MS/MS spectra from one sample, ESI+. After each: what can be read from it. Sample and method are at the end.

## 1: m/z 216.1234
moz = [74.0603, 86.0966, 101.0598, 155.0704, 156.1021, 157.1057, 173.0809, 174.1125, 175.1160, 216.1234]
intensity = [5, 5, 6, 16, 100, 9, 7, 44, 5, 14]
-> Fragments: 174.1125 C8H16NO3+, 173.0809 C8H13O4+, 156.1021 C8H14NO2+, 155.0704 C8H11O3+. The ion is C10H18NO4+. Observed at 77 s.

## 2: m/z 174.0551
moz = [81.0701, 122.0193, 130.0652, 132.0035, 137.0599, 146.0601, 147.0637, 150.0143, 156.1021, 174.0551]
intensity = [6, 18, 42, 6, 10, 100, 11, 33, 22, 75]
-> Fragment formulas: 146.0601 C9H8NO+, 130.0652 C9H8N+. Ion C10H8NO2+, likely [M+H]+ of C10H7NO2; structure open. Observed at 79 s.
Candidates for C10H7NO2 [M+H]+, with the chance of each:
2-quinolinecarboxylic acid, O=C(O)c1ccc2ccccc2n1: 0.46
other: 0.54

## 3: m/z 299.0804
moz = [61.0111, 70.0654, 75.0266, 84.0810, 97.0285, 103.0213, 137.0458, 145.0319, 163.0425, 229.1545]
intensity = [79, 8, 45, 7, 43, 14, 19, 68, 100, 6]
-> Level 2: 5'-Methylthioinosine | C11H14N4O4S | [M+H]+ | CSCC1OC(n2cnc3c(=O)nc[nH]c32)C(O)C1O No standard was run, so an isomer is possible. Belongs to 5-deoxyribonucleosides. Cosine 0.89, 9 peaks. Observed at 84 s.

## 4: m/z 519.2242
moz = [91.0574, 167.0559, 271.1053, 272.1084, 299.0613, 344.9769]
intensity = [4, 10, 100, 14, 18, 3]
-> Not annotated. Observed at 85 s.

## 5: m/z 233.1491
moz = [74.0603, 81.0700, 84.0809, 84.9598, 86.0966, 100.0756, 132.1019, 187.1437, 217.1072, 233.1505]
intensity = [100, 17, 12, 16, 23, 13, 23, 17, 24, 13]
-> Peaks explained: 187.1437 C9H19N2O2+, 132.1019 C6H14NO2+, 100.0756 C5H10NO+, 86.0966 C5H12N+, 81.0700 C6H9+, 74.0603 C3H8NO+. Ion C10H21N2O4+, likely [M+H]+ of C10H20N2O4; structure open. Likely class: Carboxylic acids and derivatives. Observed at 87 s.
Candidates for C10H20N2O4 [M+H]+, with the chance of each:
Threonylleucine, CC(C)CC(NC(=O)C(N)C(C)O)C(=O)O: 0.25
Thr-Ile, CCC(C)C(NC(=O)C(N)C(C)O)C(=O)O: 0.08
other: 0.67

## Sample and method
Species: Rattus norvegicus
Acquired on: Q Exactive
Material: feces
Project: ONR RatStudy
Keywords: Sleep Deprivation
